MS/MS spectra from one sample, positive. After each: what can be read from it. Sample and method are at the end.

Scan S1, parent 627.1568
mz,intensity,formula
85.0290,21,C4H5O2+
97.0291,4,C5H5O2+
127.0393,6,C6H7O3+
145.0496,8,C6H9O4+
303.0502,100,C15H11O7+
319.0451,54,C15H11O8+
What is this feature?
The ion is C27H31O17+. Likely class: Flavonoids. Estimated probability 1.00. It comes off at 4.1 min.

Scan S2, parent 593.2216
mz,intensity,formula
175.0368,2,C8H8NaO3+
185.0423,1,C6H10NaO5+
219.0627,2,C10H12NaO4+
234.0861,10,C11H15NaO4+•
243.9709,1,
351.1051,6,C15H20NaO8+
363.1057,2,C16H20NaO8+
365.1223,4,
381.1166,2,
431.1683,14,C21H28NaO8+
451.2158,1,
451.6578,1,
563.2106,2,C26H36NaO12+ (CH2O lost)
593.2209,100,precursor
What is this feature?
Ion C27H38NaO13+, likely [M+Na]+ of C27H38O13; structure open. Likely class: Lignan glycosides. Estimated probability 0.99. It comes off at 4.1 min.
Ranked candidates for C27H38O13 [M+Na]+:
  COc1cc(C(O)C(CO)Oc2c(OC)cc(CCCO)cc2OC)ccc1OC1OC(CO)C(O)C(O)C1O (0.43)
  other (0.57)

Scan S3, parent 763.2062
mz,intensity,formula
331.1005,28,C12H20NaO9+
477.1583,100,
617.1516,5,C29H29O15+
763.2050,64,precursor
Which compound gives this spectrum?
[M+Na]+ of C33H40O19: Clitorin, CC1OC(OCC2OC(Oc3c(-c4ccc(O)cc4)oc4cc(O)cc(O)c4c3=O)C(OC3OC(C)C(O)C(O)C3O)C(O)C2O)C(O)C(O)C1O, or an isomer much like it. Likely class: Flavonoids. Estimated probability 0.97. It comes off at 4.2 min.
Ranked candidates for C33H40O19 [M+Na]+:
  Clitorin, CC1OC(OCC2OC(Oc3c(-c4ccc(O)cc4)oc4cc(O)cc(O)c4c3=O)C(OC3OC(C)C(O)C(O)C3O)C(O)C2O)C(O)C(O)C1O (0.22)
  CC1OC(OCC2OC(Oc3c(-c4ccc(O)cc4)oc4cc(O)cc(O)c4c3=O)C(O)C(OC3OC(C)C(O)C(O)C3O)C2O)C(O)C(O)C1O (0.09)
  other (0.69)

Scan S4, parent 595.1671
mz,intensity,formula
85.0292,8,C4H5O2+
129.0550,5,C6H9O3+
287.0551,100,C15H11O6+
343.0447,22,C17H11O8+
463.0864,28,C21H19O12+
Which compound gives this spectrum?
The ion is C27H31O15+. Likely class: Flavonoids. Estimated probability 0.99. It comes off at 4.2 min.

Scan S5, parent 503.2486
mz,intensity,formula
73.0291,11,C3H5O2+
85.0289,11,C4H5O2+
97.0289,12,C5H5O2+
97.0653,8,C6H9O+
99.0808,8,C6H11O+
115.0392,28,C5H7O3+
131.0856,11,C10H11+
133.0500,13,C5H9O4+
133.1014,51,C10H13+
172.0969,13,
173.1327,100,C13H17+
191.1432,100,C13H19O+
209.1535,37,C13H21O2+
299.0622,8,C9H15O11+
Identity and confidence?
The ion is C24H39O11+. Likely class: Prenol lipids. Estimated probability 1.00. It comes off at 4.3 min.
Ranked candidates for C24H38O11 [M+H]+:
  CC(=O)C=CC1=C(C)CC(OC2OC(COC3OCC(O)(CO)C3O)C(O)C(O)C2O)CC1(C)C (0.16)
  CC1=C(C=CC(C)OC2OC(CO)C(O)C(O)C2OC2OCC(O)(CO)C2O)C(C)(C)CC(=O)C1 (0.05)
  other (0.79)

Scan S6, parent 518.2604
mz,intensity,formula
85.0291,7,C4H5O2+
95.0861,14,C7H11+
113.0601,10,C6H9O2+
123.0808,12,C8H11O+
135.1171,9,C10H15+
147.1170,5,C11H15+
149.0959,19,C10H13O+
161.1321,10,C12H17+
163.1119,13,C11H15O+
165.1275,6,C11H17O+
189.1276,12,C13H17O+
207.1382,100,C13H19O2+
225.1489,5,C13H21O3+
334.0633,5,
Best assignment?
Ion C24H40NO11+, likely [M+NH4]+ of C24H36O11; structure open. Estimated probability 0.98. It comes off at 4.4 min.

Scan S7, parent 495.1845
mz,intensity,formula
245.0633,3,C8H14NaO7+
247.1306,6,C13H20NaO3+
271.0430,4,C9H12NaO8+
289.0532,17,C9H14NaO9+
382.1953,3,
409.1835,7,C19H30NaO8+ (C3H2O3 lost)
433.1850,1,C21H30NaO8+ (CH2O3 lost)
451.1943,35,C21H32NaO9+ (CO2 lost)
495.1842,100,precursor
What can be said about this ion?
Ion C22H32NaO11+, likely [M+Na]+ of C22H32O11; structure open. Estimated probability 0.91. It comes off at 4.4 min.

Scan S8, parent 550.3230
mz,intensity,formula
109.1016,7,C8H13+
119.0859,6,C9H11+
135.1170,13,C10H15+
175.1483,10,C13H19+
193.1590,19,C13H21O+
211.1694,100,C13H23O2+
Identity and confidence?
Ion C26H48NO11+, likely [M+NH4]+ of C26H44O11; structure open. Likely class: Fatty Acyls. Estimated probability 0.96. It comes off at 4.6 min.

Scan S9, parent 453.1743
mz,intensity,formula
185.0420,1,C6H10NaO5+
203.0528,12,C6H12NaO6+
229.1210,3,C13H18NaO2+
247.1304,1,C13H20NaO3+
273.1095,1,C14H18NaO4+
291.1205,19,C14H20NaO5+
409.1848,2,C19H30NaO8+ (CO2 lost)
453.1725,100,precursor
Identity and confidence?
Ion C20H30NaO10+, likely [M+Na]+ of C20H30O10; structure open. Estimated probability 0.99. It comes off at 4.7 min.

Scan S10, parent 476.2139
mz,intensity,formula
57.0343,19,C3H5O+
61.0292,9,C2H5O2+
69.0343,19,C4H5O+
73.0291,65,C3H5O2+
85.0290,38,C4H5O2+
87.0447,15,C4H7O2+
97.0289,55,C5H5O2+
115.0393,91,C5H7O3+
127.0391,22,C6H7O3+
133.0497,45,C5H9O4+
137.0598,11,
145.0496,34,C6H9O4+
150.0763,9,C5H12NO4+
165.0911,100,C10H13O2+
Annotation?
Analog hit: a known compound | CC(C)=CCc1cc(OC2OC(COC3OCC(O)(CO)C3O)C(O)C(O)C2O)ccc1O | [M+NH4]+ | delta -14.0157 | -CH2. Formula C21H30O11, [M+NH4]+. The link is tentative. It comes off at 4.8 min.

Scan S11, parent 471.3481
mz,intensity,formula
111.0808,100,C7H11O+
119.0857,56,C9H11+
149.1325,61,C11H17+
161.1328,54,C12H17+
189.1640,80,C14H21+
201.1639,79,C15H21+
203.1797,76,C15H23+
205.1591,62,C14H21O+
207.1741,50,C14H23O+
219.1742,56,C15H23O+
407.3295,78,C29H43O+ (CH2O2 + H2O lost)
425.3412,81,C29H45O2+ (CH2O2 lost)
453.3358,81,C30H45O3+ (H2O lost)
471.3474,90,precursor
Best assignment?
The ion is C30H47O4+. Estimated probability 1.00. It comes off at 4.9 min.

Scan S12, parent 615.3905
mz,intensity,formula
85.0289,48,C4H5O2+
95.0861,21,C7H11+
109.1018,26,C8H13+
119.0859,23,C9H11+
145.0499,22,C6H9O4+
173.1326,21,C13H17+
189.1645,33,C14H21+
201.1642,43,C15H21+
203.1794,51,C15H23+
215.1798,28,C16H23+
407.3314,24,C29H43O+
435.3262,23,C30H43O2+
453.3361,100,C30H45O3+
615.3900,30,precursor
What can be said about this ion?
The ion is C36H55O8+. Likely class: Prenol lipids. Estimated probability 1.00. It comes off at 4.9 min.

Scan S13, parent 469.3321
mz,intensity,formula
95.0861,41,C7H11+
119.0859,49,C9H11+
121.1015,41,C9H13+
159.1168,41,C12H15+
175.1483,48,C13H19+
187.1482,55,C14H19+
189.1639,58,C14H21+
199.1483,43,C15H19+
201.1639,94,C15H21+
205.1588,88,C14H21O+
219.1745,100,C15H23O+
405.3158,60,C29H41O+ (CH2O2 + H2O lost)
423.3260,98,
469.3316,88,precursor
What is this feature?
Level 3: related to the [M+H]+ ion of a known compound, C=C(C)C1CCC2(C(=O)O)CCC3(C)C(CCC4C5(C)CCC(=O)C(C)(C)C5C(O)CC43C)C12, with -H2 (-2.0157 Da). So [M+H]+ of C30H44O4. The formula is firmer than the structure. It comes off at 5.0 min.

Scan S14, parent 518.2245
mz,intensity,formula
69.0343,8,C4H5O+
73.0291,31,C3H5O2+
85.0290,42,C4H5O2+
85.0654,34,C5H9O+
97.0289,36,C5H5O2+
105.0340,12,C7H5O+
115.0393,45,C5H7O3+
123.0443,100,C7H7O2+
127.0392,23,C6H7O3+
133.0497,11,C5H9O4+
145.0497,58,C6H9O4+
163.0603,23,C6H11O5+
189.0912,10,C12H13O2+
285.0973,6,C13H17O7+
Annotation?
Ion C23H36NO12+, likely [M+NH4]+ of C23H32O12; structure open. Estimated probability 0.99. It comes off at 5.0 min.

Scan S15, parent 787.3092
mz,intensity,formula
121.0651,29,C8H9O+
201.0547,81,C12H9O3+
291.0667,4,
297.1123,22,C18H17O4+
323.0915,38,C19H15O5+
364.1175,35,C21H18NO5+
460.1756,100,C27H26NO6+
488.1701,89,C28H26NO7+
622.2276,33,C33H36NO11+
650.2231,55,C34H36NO12+
What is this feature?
Ion C42H47N2O13+, likely [M+H]+ of C42H46N2O13; structure open. Likely class: Lignan glycosides. Estimated probability 0.96. It comes off at 5.1 min.

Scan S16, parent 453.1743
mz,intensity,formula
203.0527,17,C6H12NaO6+
229.1204,3,C13H18NaO2+
247.1305,3,C13H20NaO3+
273.1088,3,C14H18NaO4+
291.1205,30,C14H20NaO5+
409.1836,9,C19H30NaO8+ (CO2 lost)
453.1727,100,precursor
Which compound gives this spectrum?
Ion C20H30NaO10+, likely [M+Na]+ of C20H30O10; structure open. Estimated probability 0.99. It comes off at 5.1 min.

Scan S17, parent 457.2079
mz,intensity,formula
95.0861,10,C7H11+
107.0859,8,C8H11+
109.0652,9,C7H9O+
109.1016,12,C8H13+
121.1015,9,C9H13+
125.0964,8,C8H13O+
135.0806,9,C9H11O+
147.1172,8,C11H15+
149.1326,8,C11H17+
151.1118,35,C10H15O+
163.1482,14,C12H19+
173.1326,13,C13H17+
191.1431,100,C13H19O+
209.1537,95,C13H21O2+
What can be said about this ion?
The ion is C22H33O10+. Estimated probability 0.95. It comes off at 5.1 min.

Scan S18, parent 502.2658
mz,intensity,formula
133.1015,45,C10H13+
137.0962,22,C9H13O+
149.1321,5,C11H17+
172.0966,8,C8H14NO3+
173.1329,5,C13H17+
191.1433,100,C13H19O+
209.1539,11,C13H21O2+
502.2689,17,precursor
Identity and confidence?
Ion C24H40NO10+, likely [M+NH4]+ of C24H36O10; structure open. Likely class: Fatty Acyls. Estimated probability 0.98. It comes off at 5.2 min.

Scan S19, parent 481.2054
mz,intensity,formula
233.1512,9,C13H22NaO2+
271.0427,4,C9H12NaO8+
377.1929,2,C19H30NaO6+
395.2043,11,C19H32NaO7+ (C3H2O3 lost)
419.2044,2,C21H32NaO7+ (CH2O3 lost)
437.2148,43,C21H34NaO8+ (CO2 lost)
481.2047,100,precursor
Identity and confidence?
Ion C22H34NaO10+, likely [M+Na]+ of C22H34O10; structure open. Estimated probability 0.97. It comes off at 5.2 min.
Ranked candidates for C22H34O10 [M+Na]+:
  CC1=CC(=O)CC(C)(C)C1CCC(C)OC1OC(COC(=O)CC(=O)O)C(O)C(O)C1O (0.35)
  other (0.65)

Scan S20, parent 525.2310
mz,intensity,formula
56.0360,2,
61.9891,2,
88.0464,2,
155.1722,2,
166.1267,2,
243.0484,3,C8H12NaO7+
259.1673,5,C15H24NaO2+
261.1817,11,C15H26NaO2+
277.1773,21,C15H26NaO3+
287.0380,17,C9H12NaO9+
289.0531,27,C9H14NaO9+
439.2327,3,
481.2429,30,C23H38NaO9+ (CO2 lost)
525.2322,100,precursor
Identity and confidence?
Ion C24H38NaO11+, likely [M+Na]+ of C24H38O11; structure open. Estimated probability 0.95. It comes off at 5.3 min.

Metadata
Organism or sample type: Hibiscus sabdariffa
Instrument: Orbitrap Fusion
Sample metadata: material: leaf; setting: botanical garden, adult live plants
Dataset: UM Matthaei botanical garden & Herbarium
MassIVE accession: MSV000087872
